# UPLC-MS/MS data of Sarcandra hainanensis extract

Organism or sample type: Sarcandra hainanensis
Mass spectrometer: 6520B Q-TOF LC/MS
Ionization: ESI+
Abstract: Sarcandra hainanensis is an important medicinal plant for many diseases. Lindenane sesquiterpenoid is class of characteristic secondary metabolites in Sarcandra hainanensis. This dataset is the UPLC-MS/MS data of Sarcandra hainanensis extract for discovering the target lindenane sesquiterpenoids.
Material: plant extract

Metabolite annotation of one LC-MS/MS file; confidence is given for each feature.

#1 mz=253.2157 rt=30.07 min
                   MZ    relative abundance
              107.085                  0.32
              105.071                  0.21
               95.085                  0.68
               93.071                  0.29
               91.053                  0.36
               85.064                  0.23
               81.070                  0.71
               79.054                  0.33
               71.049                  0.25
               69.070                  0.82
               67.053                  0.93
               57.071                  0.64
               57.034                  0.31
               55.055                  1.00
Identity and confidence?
Ion formula C16H29O2+; adduct and structure open.
Fragment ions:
55.055 C4H7+
57.034 C3H5O+
67.053 C5H7+
69.070 C5H9+
71.049 C4H7O+
79.054 C6H7+
81.070 C6H9+
85.064 C5H9O+
91.053 C7H7+
93.071 C7H9+
95.085 C7H11+
105.071 C8H9+
107.085 C8H11+

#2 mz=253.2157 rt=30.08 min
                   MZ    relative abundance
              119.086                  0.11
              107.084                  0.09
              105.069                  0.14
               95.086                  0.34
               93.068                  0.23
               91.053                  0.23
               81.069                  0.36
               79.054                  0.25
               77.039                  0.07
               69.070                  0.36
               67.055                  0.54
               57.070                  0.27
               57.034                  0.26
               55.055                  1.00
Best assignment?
Ion formula C16H29O2+; adduct and structure open.
Fragment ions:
55.055 C4H7+
57.034 C3H5O+
57.070 C4H9+
67.055 C5H7+
69.070 C5H9+
77.039 C6H5+
79.054 C6H7+
81.069 C6H9+
91.053 C7H7+
93.068 C7H9+
95.086 C7H11+
105.069 C8H9+
107.084 C8H11+
119.086 C9H11+

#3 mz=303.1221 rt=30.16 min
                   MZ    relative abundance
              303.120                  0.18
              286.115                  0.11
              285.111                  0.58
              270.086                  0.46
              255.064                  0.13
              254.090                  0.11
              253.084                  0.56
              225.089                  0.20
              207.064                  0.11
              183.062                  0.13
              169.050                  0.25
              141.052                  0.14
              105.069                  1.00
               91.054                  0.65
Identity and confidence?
Ion C17H19O5+, likely [M+H]+ of C17H18O5; structure open. Class: Linear 1,3-diarylpropanoids.
Fragment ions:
91.054 C7H7+
105.069 C8H9+
141.052 C7H9O3+
169.050 C8H9O4+
183.062 C9H11O4+
207.064 C11H11O4+ (loss of C6H8O)
225.089 C15H13O2+ (loss of C2H6O3)
253.084 C16H13O3+ (loss of CH6O2)
255.064 C15H11O4+ (loss of C2H8O)
285.111 C17H17O4+ (loss of H2O)
303.120 C17H19O5+ (precursor)

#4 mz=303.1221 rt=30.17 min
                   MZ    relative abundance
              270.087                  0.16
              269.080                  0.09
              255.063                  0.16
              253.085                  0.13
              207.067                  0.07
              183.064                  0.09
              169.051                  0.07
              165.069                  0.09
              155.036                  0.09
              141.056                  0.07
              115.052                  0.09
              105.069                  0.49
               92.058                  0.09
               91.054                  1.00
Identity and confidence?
Ion C17H19O5+, likely [M+H]+ of C17H18O5; structure open. Class: Linear 1,3-diarylpropanoids.
Fragment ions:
91.054 C7H7+
105.069 C8H9+
165.069 C13H9+
183.064 C9H11O4+
253.085 C16H13O3+ (loss of CH6O2)
255.063 C15H11O4+ (loss of C2H8O)
269.080 C16H13O4+ (loss of CH6O)

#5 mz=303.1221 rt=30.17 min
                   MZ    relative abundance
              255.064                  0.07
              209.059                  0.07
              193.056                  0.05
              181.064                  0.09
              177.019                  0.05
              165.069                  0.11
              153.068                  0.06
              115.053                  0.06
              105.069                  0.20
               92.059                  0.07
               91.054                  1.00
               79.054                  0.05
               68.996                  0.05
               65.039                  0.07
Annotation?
Ion C17H19O5+, likely [M+H]+ of C17H18O5; structure open. Class: Linear 1,3-diarylpropanoids.
Fragment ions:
65.039 C5H5+
68.996 C3HO2+
79.054 C6H7+
91.054 C7H7+
105.069 C8H9+
115.053 C9H7+
153.068 C12H9+
165.069 C13H9+
177.019 C9H5O4+
181.064 C13H9O+
209.059 C14H9O2+ (loss of C3H10O3)
255.064 C15H11O4+ (loss of C2H8O)

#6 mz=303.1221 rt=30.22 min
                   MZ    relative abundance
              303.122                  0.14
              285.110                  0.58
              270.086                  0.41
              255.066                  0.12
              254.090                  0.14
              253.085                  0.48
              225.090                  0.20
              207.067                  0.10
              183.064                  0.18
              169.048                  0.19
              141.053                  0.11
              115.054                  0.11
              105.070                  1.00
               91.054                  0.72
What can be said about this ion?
Ion C17H19O5+, likely [M+H]+ of C17H18O5; structure open. Class: Linear 1,3-diarylpropanoids.
Chance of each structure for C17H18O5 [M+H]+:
Dihydropashanone, COc1cc(O)c(C(=O)CCc2ccccc2)c(O)c1OC (6%)
COc1cc(O)c(OC)c(O)c1C(=O)CCc1ccccc1 (4%)
none of these (90%)
Fragment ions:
91.054 C7H7+
105.070 C8H9+
115.054 C9H7+
141.053 C7H9O3+
169.048 C8H9O4+
183.064 C9H11O4+
225.090 C15H13O2+ (loss of C2H6O3)
253.085 C16H13O3+ (loss of CH6O2)
255.066 C15H11O4+ (loss of C2H8O)
285.110 C17H17O4+ (loss of H2O)
303.122 C17H19O5+ (precursor)

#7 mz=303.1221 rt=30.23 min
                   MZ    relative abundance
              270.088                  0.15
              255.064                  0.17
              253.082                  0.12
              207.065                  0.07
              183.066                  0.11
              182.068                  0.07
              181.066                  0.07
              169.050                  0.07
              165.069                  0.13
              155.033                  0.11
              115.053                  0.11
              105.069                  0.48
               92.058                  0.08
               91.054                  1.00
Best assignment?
Ion C17H19O5+, likely [M+H]+ of C17H18O5; structure open. Class: Linear 1,3-diarylpropanoids.
Fragment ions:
91.054 C7H7+
105.069 C8H9+
115.053 C9H7+
155.033 C7H7O4+
165.069 C13H9+
169.050 C8H9O4+
183.066 C9H11O4+
207.065 C11H11O4+ (loss of C6H8O)
255.064 C15H11O4+ (loss of C2H8O)

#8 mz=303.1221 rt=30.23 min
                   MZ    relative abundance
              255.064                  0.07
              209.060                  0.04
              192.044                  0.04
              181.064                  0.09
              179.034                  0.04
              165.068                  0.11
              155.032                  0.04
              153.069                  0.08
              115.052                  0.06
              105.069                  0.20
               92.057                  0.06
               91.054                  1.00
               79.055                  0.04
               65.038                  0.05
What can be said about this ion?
Ion C17H19O5+, likely [M+H]+ of C17H18O5; structure open. Class: Linear 1,3-diarylpropanoids.
Fragment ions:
65.038 C5H5+
79.055 C6H7+
91.054 C7H7+
105.069 C8H9+
153.069 C12H9+
155.032 C7H7O4+
165.068 C13H9+
179.034 C9H7O4+
181.064 C13H9O+
209.060 C14H9O2+ (loss of C3H10O3)
255.064 C15H11O4+ (loss of C2H8O)

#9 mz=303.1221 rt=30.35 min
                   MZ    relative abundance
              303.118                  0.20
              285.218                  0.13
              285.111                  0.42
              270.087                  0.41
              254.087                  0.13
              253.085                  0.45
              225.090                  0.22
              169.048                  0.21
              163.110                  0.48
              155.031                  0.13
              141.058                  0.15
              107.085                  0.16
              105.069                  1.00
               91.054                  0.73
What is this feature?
Ion C17H19O5+, likely [M+H]+ of C17H18O5; structure open. Class: Linear 1,3-diarylpropanoids.
Chance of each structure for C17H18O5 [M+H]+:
Dihydropashanone, COc1cc(O)c(C(=O)CCc2ccccc2)c(O)c1OC (6%)
COc1cc(O)c(OC)c(O)c1C(=O)CCc1ccccc1 (4%)
none of these (90%)
Fragment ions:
91.054 C7H7+
105.069 C8H9+
107.085 C8H11+
163.110 C11H15O+
169.048 C8H9O4+
225.090 C15H13O2+ (loss of C2H6O3)
253.085 C16H13O3+ (loss of CH6O2)
285.111 C17H17O4+ (loss of H2O)
303.118 C17H19O5+ (precursor)

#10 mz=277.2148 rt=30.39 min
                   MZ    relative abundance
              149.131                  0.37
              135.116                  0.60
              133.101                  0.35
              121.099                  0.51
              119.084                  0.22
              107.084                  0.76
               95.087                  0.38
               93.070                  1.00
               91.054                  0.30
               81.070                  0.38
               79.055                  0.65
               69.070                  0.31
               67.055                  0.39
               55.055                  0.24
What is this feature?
Ion formula C18H29O2+; adduct and structure open. Class: Fatty Acyls.
Fragment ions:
55.055 C4H7+
67.055 C5H7+
69.070 C5H9+
79.055 C6H7+
81.070 C6H9+
91.054 C7H7+
93.070 C7H9+
107.084 C8H11+
119.084 C9H11+
135.116 C10H15+
149.131 C11H17+

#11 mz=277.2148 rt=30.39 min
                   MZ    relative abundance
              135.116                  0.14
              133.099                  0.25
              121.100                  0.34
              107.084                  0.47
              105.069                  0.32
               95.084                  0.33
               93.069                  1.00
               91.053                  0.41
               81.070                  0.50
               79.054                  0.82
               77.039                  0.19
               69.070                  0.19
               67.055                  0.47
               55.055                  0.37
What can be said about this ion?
Ion formula C18H29O2+; adduct and structure open.
Fragment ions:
55.055 C4H7+
67.055 C5H7+
69.070 C5H9+
77.039 C6H5+
79.054 C6H7+
81.070 C6H9+
91.053 C7H7+
93.069 C7H9+
95.084 C7H11+
105.069 C8H9+
107.084 C8H11+
135.116 C10H15+

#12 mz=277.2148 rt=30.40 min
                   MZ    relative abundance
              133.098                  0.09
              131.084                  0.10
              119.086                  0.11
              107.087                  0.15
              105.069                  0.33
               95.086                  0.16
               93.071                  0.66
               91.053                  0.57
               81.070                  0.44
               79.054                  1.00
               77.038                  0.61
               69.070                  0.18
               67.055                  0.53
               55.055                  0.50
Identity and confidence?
Ion formula C18H29O2+; adduct and structure open.
Fragment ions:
55.055 C4H7+
67.055 C5H7+
69.070 C5H9+
77.038 C6H5+
79.054 C6H7+
81.070 C6H9+
91.053 C7H7+
93.071 C7H9+
95.086 C7H11+
105.069 C8H9+
119.086 C9H11+

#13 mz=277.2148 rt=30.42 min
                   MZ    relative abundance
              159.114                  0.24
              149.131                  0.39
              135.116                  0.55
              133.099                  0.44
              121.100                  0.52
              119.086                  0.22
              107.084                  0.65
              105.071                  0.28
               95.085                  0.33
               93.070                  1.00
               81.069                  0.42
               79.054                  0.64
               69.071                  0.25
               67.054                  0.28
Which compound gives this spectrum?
Ion formula C18H29O2+; adduct and structure open. Class: Fatty Acyls.
Fragment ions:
67.054 C5H7+
79.054 C6H7+
81.069 C6H9+
93.070 C7H9+
95.085 C7H11+
107.084 C8H11+
119.086 C9H11+
135.116 C10H15+
149.131 C11H17+

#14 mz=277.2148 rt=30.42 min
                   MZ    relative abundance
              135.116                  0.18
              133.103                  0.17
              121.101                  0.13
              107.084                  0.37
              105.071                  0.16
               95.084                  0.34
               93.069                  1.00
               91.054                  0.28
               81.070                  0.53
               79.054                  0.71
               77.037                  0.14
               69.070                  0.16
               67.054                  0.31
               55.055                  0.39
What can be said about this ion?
Ion formula C18H29O2+; adduct and structure open.
Fragment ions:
55.055 C4H7+
67.054 C5H7+
69.070 C5H9+
77.037 C6H5+
79.054 C6H7+
81.070 C6H9+
91.054 C7H7+
93.069 C7H9+
95.084 C7H11+
105.071 C8H9+
107.084 C8H11+
135.116 C10H15+

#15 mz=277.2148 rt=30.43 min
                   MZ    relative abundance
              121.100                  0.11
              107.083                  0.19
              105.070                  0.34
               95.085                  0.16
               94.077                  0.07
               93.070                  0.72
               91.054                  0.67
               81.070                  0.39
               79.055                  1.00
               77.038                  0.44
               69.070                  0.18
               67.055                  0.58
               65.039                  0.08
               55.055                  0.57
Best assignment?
Ion formula C18H29O2+; adduct and structure open.
Fragment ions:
55.055 C4H7+
65.039 C5H5+
67.055 C5H7+
69.070 C5H9+
77.038 C6H5+
79.055 C6H7+
81.070 C6H9+
91.054 C7H7+
93.070 C7H9+
95.085 C7H11+
105.070 C8H9+

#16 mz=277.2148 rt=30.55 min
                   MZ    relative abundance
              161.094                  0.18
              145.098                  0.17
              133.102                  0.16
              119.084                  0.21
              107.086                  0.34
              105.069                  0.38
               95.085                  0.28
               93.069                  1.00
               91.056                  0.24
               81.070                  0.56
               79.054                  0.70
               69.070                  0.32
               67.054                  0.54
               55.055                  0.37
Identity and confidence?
Ion formula C18H29O2+; adduct and structure open.
Fragment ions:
55.055 C4H7+
67.054 C5H7+
69.070 C5H9+
79.054 C6H7+
81.070 C6H9+
93.069 C7H9+
95.085 C7H11+
105.069 C8H9+
107.086 C8H11+
119.084 C9H11+
161.094 C11H13O+

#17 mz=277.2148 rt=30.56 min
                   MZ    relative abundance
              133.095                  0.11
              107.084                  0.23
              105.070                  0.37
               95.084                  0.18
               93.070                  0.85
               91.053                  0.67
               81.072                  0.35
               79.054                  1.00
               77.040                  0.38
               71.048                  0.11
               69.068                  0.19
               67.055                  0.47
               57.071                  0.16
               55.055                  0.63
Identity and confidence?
Ion formula C18H29O2+; adduct and structure open.
Fragment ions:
55.055 C4H7+
57.071 C4H9+
67.055 C5H7+
69.068 C5H9+
71.048 C4H7O+
77.040 C6H5+
79.054 C6H7+
91.053 C7H7+
93.070 C7H9+
95.084 C7H11+
105.070 C8H9+
107.084 C8H11+

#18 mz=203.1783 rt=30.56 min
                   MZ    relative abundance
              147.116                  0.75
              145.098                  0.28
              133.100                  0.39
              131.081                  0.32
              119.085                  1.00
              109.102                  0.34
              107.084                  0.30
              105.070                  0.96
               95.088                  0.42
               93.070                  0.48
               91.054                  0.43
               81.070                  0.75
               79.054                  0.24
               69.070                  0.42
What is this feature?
Ion formula C15H23+; adduct and structure open.
Fragment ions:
69.070 C5H9+
79.054 C6H7+
81.070 C6H9+
91.054 C7H7+
93.070 C7H9+
105.070 C8H9+ (loss of C7H14)
107.084 C8H11+ (loss of C7H12)
119.085 C9H11+ (loss of C6H12)
147.116 C11H15+ (loss of C4H8)

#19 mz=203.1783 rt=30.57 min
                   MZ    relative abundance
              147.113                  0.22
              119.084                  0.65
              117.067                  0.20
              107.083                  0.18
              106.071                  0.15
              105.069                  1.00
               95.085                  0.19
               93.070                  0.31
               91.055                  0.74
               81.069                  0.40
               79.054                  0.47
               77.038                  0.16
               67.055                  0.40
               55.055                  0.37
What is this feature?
Ion formula C15H23+; adduct and structure open.
Fragment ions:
55.055 C4H7+
67.055 C5H7+
77.038 C6H5+
79.054 C6H7+
81.069 C6H9+
91.055 C7H7+
93.070 C7H9+
95.085 C7H11+
105.069 C8H9+ (loss of C7H14)
119.084 C9H11+ (loss of C6H12)

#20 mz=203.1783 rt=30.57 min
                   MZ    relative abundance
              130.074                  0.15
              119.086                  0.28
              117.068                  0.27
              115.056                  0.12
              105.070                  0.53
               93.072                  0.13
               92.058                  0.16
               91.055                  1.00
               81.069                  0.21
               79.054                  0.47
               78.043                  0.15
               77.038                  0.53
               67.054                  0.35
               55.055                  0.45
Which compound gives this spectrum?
Ion formula C15H23+; adduct and structure open.
Fragment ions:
55.055 C4H7+
67.054 C5H7+
77.038 C6H5+
79.054 C6H7+
81.069 C6H9+
91.055 C7H7+
105.070 C8H9+ (loss of C7H14)
117.068 C9H9+ (loss of C6H14)
119.086 C9H11+ (loss of C6H12)

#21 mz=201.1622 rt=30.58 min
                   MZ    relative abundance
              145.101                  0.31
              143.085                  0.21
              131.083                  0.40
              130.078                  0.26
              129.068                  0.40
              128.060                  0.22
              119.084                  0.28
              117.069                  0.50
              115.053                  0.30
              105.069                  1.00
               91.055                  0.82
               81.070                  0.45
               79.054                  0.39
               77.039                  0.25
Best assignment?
Ion formula C15H21+; adduct and structure open.
Fragment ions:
77.039 C6H5+
79.054 C6H7+
81.070 C6H9+
91.055 C7H7+
105.069 C8H9+ (loss of C7H12)
115.053 C9H7+ (loss of C6H14)
117.069 C9H9+ (loss of C6H12)
119.084 C9H11+ (loss of C6H10)
143.085 C11H11+ (loss of C4H10)

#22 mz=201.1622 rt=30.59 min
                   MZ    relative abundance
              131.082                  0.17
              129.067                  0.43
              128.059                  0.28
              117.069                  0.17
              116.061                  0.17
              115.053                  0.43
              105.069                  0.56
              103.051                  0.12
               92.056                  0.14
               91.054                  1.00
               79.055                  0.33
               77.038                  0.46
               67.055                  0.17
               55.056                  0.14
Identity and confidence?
Ion formula C15H21+; adduct and structure open.
Fragment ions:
67.055 C5H7+
77.038 C6H5+
79.055 C6H7+
91.054 C7H7+
105.069 C8H9+ (loss of C7H12)
115.053 C9H7+ (loss of C6H14)
117.069 C9H9+ (loss of C6H12)

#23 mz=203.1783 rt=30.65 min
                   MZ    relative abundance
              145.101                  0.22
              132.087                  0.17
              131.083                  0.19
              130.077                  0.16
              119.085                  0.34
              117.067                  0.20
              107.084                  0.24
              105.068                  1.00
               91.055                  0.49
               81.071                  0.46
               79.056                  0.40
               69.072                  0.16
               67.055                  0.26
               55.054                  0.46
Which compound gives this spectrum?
Ion formula C15H23+; adduct and structure open.
Fragment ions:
55.054 C4H7+
67.055 C5H7+
81.071 C6H9+
91.055 C7H7+
105.068 C8H9+ (loss of C7H14)
107.084 C8H11+ (loss of C7H12)
119.085 C9H11+ (loss of C6H12)

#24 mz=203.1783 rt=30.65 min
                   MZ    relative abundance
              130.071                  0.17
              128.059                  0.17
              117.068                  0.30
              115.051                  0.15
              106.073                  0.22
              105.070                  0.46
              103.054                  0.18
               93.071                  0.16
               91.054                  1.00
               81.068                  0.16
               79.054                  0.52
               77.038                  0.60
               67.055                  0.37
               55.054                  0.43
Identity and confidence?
Ion formula C15H23+; adduct and structure open.
Fragment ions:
55.054 C4H7+
67.055 C5H7+
77.038 C6H5+
79.054 C6H7+
81.068 C6H9+
91.054 C7H7+
93.071 C7H9+
103.054 C8H7+
105.070 C8H9+ (loss of C7H14)

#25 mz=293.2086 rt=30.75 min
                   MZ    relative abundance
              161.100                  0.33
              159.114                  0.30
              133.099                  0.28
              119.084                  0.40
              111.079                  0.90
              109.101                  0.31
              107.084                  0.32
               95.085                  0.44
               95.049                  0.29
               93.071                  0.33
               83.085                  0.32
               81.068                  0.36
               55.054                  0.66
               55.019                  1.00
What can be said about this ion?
Ion formula C18H29O3+; adduct and structure open.
Fragment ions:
55.019 C3H3O+
55.054 C4H7+
83.085 C6H11+
95.049 C6H7O+
95.085 C7H11+
107.084 C8H11+
109.101 C8H13+
111.079 C7H11O+
119.084 C9H11+

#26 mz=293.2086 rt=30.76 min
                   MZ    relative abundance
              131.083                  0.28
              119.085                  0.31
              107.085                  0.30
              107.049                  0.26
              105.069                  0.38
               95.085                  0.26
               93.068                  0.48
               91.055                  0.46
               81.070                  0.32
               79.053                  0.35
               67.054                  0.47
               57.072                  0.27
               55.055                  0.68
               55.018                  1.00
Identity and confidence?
Ion formula C18H29O3+; adduct and structure open.
Fragment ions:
55.018 C3H3O+
55.055 C4H7+
67.054 C5H7+
79.053 C6H7+
81.070 C6H9+
91.055 C7H7+
93.068 C7H9+
95.085 C7H11+
105.069 C8H9+
107.049 C7H7O+
107.085 C8H11+
119.085 C9H11+

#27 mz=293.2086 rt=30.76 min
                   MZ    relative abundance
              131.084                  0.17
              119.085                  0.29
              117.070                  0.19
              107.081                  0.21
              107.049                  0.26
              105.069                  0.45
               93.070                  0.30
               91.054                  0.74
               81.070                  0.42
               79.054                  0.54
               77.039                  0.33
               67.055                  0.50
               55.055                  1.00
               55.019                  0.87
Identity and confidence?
Ion formula C18H29O3+; adduct and structure open.
Fragment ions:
55.055 C4H7+
67.055 C5H7+
77.039 C6H5+
79.054 C6H7+
81.070 C6H9+
91.054 C7H7+
93.070 C7H9+
105.069 C8H9+
107.049 C7H7O+
117.070 C9H9+
119.085 C9H11+

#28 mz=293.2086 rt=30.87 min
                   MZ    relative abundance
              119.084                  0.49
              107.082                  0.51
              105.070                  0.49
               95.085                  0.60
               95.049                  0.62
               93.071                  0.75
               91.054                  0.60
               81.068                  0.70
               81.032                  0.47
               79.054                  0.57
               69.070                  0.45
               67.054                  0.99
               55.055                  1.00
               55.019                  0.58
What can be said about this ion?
Ion formula C18H29O3+; adduct and structure open.
Fragment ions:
55.019 C3H3O+
55.055 C4H7+
67.054 C5H7+
69.070 C5H9+
79.054 C6H7+
81.032 C5H5O+
81.068 C6H9+
91.054 C7H7+
93.071 C7H9+
95.049 C6H7O+
95.085 C7H11+
105.070 C8H9+
119.084 C9H11+

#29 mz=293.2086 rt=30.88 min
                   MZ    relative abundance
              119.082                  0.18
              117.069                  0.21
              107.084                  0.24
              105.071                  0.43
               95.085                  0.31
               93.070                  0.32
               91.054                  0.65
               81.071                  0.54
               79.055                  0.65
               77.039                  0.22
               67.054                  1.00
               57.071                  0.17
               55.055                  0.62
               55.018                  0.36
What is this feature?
Ion formula C18H29O3+; adduct and structure open.
Fragment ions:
55.018 C3H3O+
55.055 C4H7+
57.071 C4H9+
67.054 C5H7+
77.039 C6H5+
79.055 C6H7+
81.071 C6H9+
91.054 C7H7+
93.070 C7H9+
95.085 C7H11+
105.071 C8H9+
107.084 C8H11+
117.069 C9H9+

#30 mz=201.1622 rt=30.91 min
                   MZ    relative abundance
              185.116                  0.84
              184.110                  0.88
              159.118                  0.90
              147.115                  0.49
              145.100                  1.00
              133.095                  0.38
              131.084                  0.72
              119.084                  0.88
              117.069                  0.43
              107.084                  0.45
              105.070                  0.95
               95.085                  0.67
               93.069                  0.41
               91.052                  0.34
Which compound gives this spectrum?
Ion formula C15H21+; adduct and structure open.
Fragment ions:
93.069 C7H9+
95.085 C7H11+
105.070 C8H9+ (loss of C7H12)
107.084 C8H11+ (loss of C7H10)
117.069 C9H9+ (loss of C6H12)
119.084 C9H11+ (loss of C6H10)
147.115 C11H15+ (loss of C4H6)
